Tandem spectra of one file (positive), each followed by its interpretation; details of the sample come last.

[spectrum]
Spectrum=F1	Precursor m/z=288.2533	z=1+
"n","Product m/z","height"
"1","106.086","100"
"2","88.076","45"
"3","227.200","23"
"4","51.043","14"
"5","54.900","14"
Lauryl diethanolamide, CCCCCCCCCCCC(=O)N(CCO)CCO or a close isomer (C16H33NO3, [M+H]+). Estimated probability 0.98. Elutes at 388 s. Collision energy 30.
Peak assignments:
227.200 = C14H27O2+
106.086 = C4H12NO2+
88.076 = C4H10NO+
Ranked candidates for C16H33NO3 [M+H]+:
Lauryl diethanolamide, CCCCCCCCCCCC(=O)N(CCO)CCO (16%)
none of these (84%)

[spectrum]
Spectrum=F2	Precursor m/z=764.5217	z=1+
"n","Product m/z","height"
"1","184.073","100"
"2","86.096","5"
Composition C43H75NO8P+; not identified further. Class: Glycerophospholipids. Estimated probability 0.99. Elutes at 390 s. Collision energy 30.
Peak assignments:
184.073 = C5H15NO4P+
86.096 = C5H12N+

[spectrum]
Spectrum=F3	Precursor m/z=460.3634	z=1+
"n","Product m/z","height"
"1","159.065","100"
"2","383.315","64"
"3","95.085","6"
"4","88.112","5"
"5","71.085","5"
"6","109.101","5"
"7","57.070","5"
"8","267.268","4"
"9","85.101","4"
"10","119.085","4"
Composition C25H50NO6+; not identified further. Class: Glycerolipids. Estimated probability 0.99. Elutes at 390 s. Collision energy 30.
Peak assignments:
383.315 = C23H43O4+
267.268 = C18H35O+
159.065 = C7H11O4+
119.085 = C9H11+
109.101 = C8H13+
95.085 = C7H11+
85.101 = C6H13+
71.085 = C5H11+
57.070 = C4H9+

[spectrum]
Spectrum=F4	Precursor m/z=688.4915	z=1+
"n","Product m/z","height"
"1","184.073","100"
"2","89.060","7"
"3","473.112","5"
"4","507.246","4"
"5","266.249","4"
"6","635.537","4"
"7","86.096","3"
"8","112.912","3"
Composition C37H71NO8P+; not identified further. Class: Glycerophospholipids. Estimated probability 0.98. Elutes at 397 s. Collision energy 30.
Peak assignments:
184.073 = C5H15NO4P+

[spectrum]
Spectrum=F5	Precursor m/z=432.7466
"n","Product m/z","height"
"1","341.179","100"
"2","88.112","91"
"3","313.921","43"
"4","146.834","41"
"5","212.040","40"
Not annotated. Elutes at 400 s. Collision energy 30.

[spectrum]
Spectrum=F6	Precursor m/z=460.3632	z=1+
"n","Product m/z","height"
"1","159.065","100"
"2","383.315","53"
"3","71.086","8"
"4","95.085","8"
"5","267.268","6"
Composition C25H50NO6+; not identified further. Estimated probability 1.00. Elutes at 397 s. Collision energy 30.
Peak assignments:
383.315 = C23H43O4+
267.268 = C18H35O+
159.065 = C7H11O4+
95.085 = C7H11+
71.086 = C5H11+

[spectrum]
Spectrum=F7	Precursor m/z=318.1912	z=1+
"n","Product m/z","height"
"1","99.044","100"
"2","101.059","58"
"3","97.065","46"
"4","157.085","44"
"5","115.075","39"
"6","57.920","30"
Best ion formula, uncertain: C15H28NO6+. Estimated probability 0.87. Elutes at 390 s. Collision energy 30.
Peak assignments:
157.085 = C8H13O3+
115.075 = C6H11O2+
101.059 = C5H9O2+
99.044 = C5H7O2+
97.065 = C6H9O+

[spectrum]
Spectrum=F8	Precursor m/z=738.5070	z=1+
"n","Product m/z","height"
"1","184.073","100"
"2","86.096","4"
Likely formula C41H72NO8P ([M+H]+, ion C41H73NO8P+). Class: Glycerophospholipids. Estimated probability 0.99. Elutes at 390 s. Collision energy 30.
Peak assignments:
184.073 = C5H15NO4P+

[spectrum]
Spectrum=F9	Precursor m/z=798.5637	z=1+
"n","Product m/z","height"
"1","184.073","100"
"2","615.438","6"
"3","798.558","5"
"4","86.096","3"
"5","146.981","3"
[M+H]+ of PC 36:4;O, C44H80NO9P. Estimated probability 0.97. Elutes at 401 s. Collision energy 30.
Peak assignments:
798.558 = precursor
615.438 = C34H64O7P+
184.073 = C5H15NO4P+

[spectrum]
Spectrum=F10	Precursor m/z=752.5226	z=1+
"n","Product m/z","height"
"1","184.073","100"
[M+H]+ of PC 34:5, C42H74NO8P (rule-based lipid annotation). Only the total of carbons and double bonds is known. Elutes at 398 s. Collision energy 30.
Peak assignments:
184.073 = C5H15NO4P+

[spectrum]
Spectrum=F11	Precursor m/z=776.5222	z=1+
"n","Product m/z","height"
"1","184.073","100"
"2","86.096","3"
Likely formula C44H74NO8P ([M+H]+, ion C44H75NO8P+). Class: Glycerophospholipids. Estimated probability 0.98. Elutes at 401 s. Collision energy 30.
Peak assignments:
184.073 = C5H15NO4P+

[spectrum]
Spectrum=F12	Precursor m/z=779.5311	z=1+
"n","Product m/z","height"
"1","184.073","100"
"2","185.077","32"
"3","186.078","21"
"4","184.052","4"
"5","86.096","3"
Not annotated. Elutes at 388 s. Collision energy 30.

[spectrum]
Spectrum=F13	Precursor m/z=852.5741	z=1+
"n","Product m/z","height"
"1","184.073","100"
Composition C47H83NO10P+; not identified further. Estimated probability 0.98. Elutes at 392 s. Collision energy 30.
Peak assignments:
184.073 = C5H15NO4P+

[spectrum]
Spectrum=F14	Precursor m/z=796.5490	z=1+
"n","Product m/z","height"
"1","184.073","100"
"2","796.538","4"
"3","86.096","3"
Likely formula C44H78NO9P ([M+H]+, ion C44H79NO9P+). Class: Glycerophospholipids. Estimated probability 0.96. Elutes at 402 s. Collision energy 30.
Peak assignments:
796.538 = precursor
184.073 = C5H15NO4P+

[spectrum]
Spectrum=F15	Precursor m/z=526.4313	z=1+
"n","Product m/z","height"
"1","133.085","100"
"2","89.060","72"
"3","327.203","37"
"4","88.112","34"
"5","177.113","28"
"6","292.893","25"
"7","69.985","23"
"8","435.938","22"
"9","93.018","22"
Composition C27H60NO8+; not identified further. Class: Organooxygen compounds. Estimated probability 0.94. Elutes at 402 s. Collision energy 30.
Peak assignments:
93.018 = C2H5O4+

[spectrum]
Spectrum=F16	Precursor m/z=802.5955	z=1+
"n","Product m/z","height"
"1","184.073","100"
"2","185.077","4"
[M+H]+ of PC 36:2;O, C44H84NO9P. Estimated probability 0.93. Elutes at 388 s. Collision energy 30.
Peak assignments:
184.073 = C5H15NO4P+

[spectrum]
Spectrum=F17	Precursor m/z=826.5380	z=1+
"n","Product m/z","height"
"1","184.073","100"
[M+H]+ of PC 40:10, C48H76NO8P. Estimated probability 0.99. Elutes at 403 s. Collision energy 30.
Peak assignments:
184.073 = C5H15NO4P+

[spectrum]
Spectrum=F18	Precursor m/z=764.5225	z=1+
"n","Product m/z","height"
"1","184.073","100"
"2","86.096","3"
Composition C43H75NO8P+; not identified further. Class: Glycerophospholipids. Estimated probability 0.99. Elutes at 397 s. Collision energy 30.
Peak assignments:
184.073 = C5H15NO4P+

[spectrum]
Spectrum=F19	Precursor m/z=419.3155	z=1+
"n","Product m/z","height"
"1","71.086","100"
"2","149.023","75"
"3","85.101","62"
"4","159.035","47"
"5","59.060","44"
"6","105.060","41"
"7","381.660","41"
Likely formula C26H42O4 ([M+H]+, ion C26H43O4+). Class: Benzene and substituted derivatives. Estimated probability 0.95. Elutes at 402 s. Collision energy 30.
Peak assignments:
149.023 = C8H5O3+
85.101 = C6H13+
71.086 = C5H11+
Ranked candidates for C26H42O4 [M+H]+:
Maxacalcitol, C=C1C(=CC=C2CCCC3(C)C2CCC3C(C)OCCC(C)(C)O)CC(O)CC1O (30%)
Diisononyl phthalate, CC(C)CCCCCCOC(=O)c1ccccc1C(=O)OCCCCCCC(C)C (7%)
Octyl decyl phthalate, CCCCCCCCCCOC(=O)c1ccccc1C(=O)OCCCCCCCC (6%)
bis(4,5,5-trimethylhexyl) benzene-1,2-dicarboxylate, CC(CCCOC(=O)c1ccccc1C(=O)OCCCC(C)C(C)(C)C)C(C)(C)C (3%)
none of these (54%)

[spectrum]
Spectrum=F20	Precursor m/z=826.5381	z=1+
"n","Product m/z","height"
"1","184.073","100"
[M+H]+ of PC 40:10, C48H76NO8P. Estimated probability 0.99. Elutes at 388 s. Collision energy 30.
Peak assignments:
184.073 = C5H15NO4P+

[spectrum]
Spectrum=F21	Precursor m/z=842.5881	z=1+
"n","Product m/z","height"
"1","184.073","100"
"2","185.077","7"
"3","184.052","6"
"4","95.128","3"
Composition C46H85NO10P+; not identified further. Estimated probability 0.96. Elutes at 399 s. Collision energy 30.
Peak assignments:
184.073 = C5H15NO4P+

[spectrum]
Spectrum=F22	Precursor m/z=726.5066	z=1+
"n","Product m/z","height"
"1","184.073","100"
phosphatidylcholine; PC 32:4; C40H72NO8P; [M+H]+. Only the total of carbons and double bonds is known. Elutes at 389 s. Collision energy 30.
Peak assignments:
184.073 = C5H15NO4P+

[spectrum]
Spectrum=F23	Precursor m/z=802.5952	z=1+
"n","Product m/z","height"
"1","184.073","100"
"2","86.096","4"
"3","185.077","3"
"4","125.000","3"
[M+H]+ of PC 36:2;O, C44H84NO9P. Estimated probability 0.93. Elutes at 394 s. Collision energy 30.
Peak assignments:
184.073 = C5H15NO4P+

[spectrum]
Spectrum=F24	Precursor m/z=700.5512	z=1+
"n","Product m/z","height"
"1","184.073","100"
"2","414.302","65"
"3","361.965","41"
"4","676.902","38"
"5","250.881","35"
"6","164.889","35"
Not annotated. Elutes at 393 s. Collision energy 30.

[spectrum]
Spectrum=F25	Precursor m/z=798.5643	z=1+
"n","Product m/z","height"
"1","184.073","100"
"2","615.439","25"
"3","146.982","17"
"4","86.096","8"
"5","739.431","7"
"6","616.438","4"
[M+H]+ of PC 36:4;O, C44H80NO9P. Estimated probability 0.93. Elutes at 389 s. Collision energy 30.
Peak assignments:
615.439 = C34H64O7P+
184.073 = C5H15NO4P+
86.096 = C5H12N+

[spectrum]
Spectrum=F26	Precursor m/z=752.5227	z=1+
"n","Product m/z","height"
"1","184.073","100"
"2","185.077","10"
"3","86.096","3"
Level 3: PC 34:5 | C42H74NO8P | [M+H]+. Only the total of carbons and double bonds is known. Elutes at 402 s. Collision energy 30.
Peak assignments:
184.073 = C5H15NO4P+

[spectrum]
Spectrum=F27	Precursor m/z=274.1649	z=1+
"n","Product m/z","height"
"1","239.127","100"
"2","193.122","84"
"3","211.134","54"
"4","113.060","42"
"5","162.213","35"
Composition C13H24NO5+; not identified further. Estimated probability 0.96. Elutes at 386 s. Collision energy 30.
Peak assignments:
239.127 = C13H19O4+
193.122 = C12H17O2+
113.060 = C6H9O2+

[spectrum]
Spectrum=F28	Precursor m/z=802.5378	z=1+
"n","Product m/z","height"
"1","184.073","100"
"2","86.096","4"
Composition C46H77NO8P+; not identified further. Class: Glycerophospholipids. Estimated probability 0.95. Elutes at 395 s. Collision energy 30.
Peak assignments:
184.073 = C5H15NO4P+

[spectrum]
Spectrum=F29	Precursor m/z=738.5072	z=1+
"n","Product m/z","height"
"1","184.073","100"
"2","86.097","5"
Likely formula C41H72NO8P ([M+H]+, ion C41H73NO8P+). Class: Glycerophospholipids. Estimated probability 0.99. Elutes at 397 s. Collision energy 30.
Peak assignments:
184.073 = C5H15NO4P+
86.097 = C5H12N+

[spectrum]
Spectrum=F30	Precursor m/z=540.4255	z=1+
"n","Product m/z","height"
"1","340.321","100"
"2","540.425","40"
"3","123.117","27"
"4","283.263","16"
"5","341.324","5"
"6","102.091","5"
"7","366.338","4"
Composition C31H58NO6+; not identified further. Class: Fatty Acyls. Estimated probability 0.96. Elutes at 397 s. Collision energy 30.
Peak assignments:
540.425 = precursor
340.321 = C21H42NO2+
283.263 = C18H35O2+
123.117 = C9H15+
102.091 = C5H12NO+

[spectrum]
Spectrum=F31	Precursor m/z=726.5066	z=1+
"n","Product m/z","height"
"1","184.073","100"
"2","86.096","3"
Likely formula C40H72NO8P ([M+H]+, ion C40H73NO8P+). Class: Glycerophospholipids. Estimated probability 0.95. Elutes at 395 s. Collision energy 30.
Peak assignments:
184.073 = C5H15NO4P+

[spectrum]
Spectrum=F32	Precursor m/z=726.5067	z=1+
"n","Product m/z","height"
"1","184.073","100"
Lipid: PC 32:4 (C40H72NO8P, [M+H]+). Sum composition; the individual chains are not resolved. Elutes at 401 s. Collision energy 30.
Peak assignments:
184.073 = C5H15NO4P+

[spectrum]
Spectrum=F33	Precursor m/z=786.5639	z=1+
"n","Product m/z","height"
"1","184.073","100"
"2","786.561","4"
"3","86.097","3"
Best ion formula, uncertain: C43H81NO9P+. Elutes at 393 s. Collision energy 30.
Peak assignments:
786.561 = precursor
184.073 = C5H15NO4P+

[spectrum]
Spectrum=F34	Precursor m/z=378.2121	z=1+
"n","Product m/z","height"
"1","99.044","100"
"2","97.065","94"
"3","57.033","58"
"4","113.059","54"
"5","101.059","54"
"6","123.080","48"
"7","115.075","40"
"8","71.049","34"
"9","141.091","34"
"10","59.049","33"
Composition C17H32NO8+; not identified further. Estimated probability 0.91. Elutes at 400 s. Collision energy 30.
Peak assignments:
141.091 = C8H13O2+
123.080 = C8H11O+
115.075 = C6H11O2+
113.059 = C6H9O2+
101.059 = C5H9O2+
99.044 = C5H7O2+
97.065 = C6H9O+
71.049 = C4H7O+
59.049 = C3H7O+
57.033 = C3H5O+

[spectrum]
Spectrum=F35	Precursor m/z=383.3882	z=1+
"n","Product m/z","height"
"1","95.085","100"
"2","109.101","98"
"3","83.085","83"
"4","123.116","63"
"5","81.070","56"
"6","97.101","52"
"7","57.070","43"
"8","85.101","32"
Likely formula C25H50O2 ([M+H]+, ion C25H51O2+). Estimated probability 0.96. Elutes at 401 s. Collision energy 30.
Peak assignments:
123.116 = C9H15+
109.101 = C8H13+
97.101 = C7H13+
95.085 = C7H11+
85.101 = C6H13+
83.085 = C6H11+
81.070 = C6H9+
57.070 = C4H9+

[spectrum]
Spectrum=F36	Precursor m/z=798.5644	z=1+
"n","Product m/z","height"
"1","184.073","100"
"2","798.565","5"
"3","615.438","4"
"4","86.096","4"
[M+H]+ of PC 36:4;O, C44H80NO9P. Estimated probability 0.98. Elutes at 395 s. Collision energy 30.
Peak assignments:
798.565 = precursor
615.438 = C34H64O7P+
184.073 = C5H15NO4P+

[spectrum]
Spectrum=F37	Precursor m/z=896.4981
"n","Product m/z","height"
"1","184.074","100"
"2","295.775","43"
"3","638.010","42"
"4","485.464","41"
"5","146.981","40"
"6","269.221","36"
Not annotated. Elutes at 399 s. Collision energy 30.

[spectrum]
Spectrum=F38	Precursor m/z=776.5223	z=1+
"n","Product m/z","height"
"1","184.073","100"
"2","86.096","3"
Likely formula C44H74NO8P ([M+H]+, ion C44H75NO8P+). Class: Glycerophospholipids. Estimated probability 0.98. Elutes at 395 s. Collision energy 30.
Peak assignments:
184.073 = C5H15NO4P+

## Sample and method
Source: Caenorhabditis elegans
Mass spectrometer: Thermo Orbitrap ID-X Tribrid
Run details: time: day 1 adult; medium: NGM plates with OP50, 51 mM NaCl; genotype: osm-8(dr170) ptr-23(dr180) double mutant; material: whole worms (day 1 adults); method: positive mode lipidomics, C18; sample source: C.Elegans tissue
Study: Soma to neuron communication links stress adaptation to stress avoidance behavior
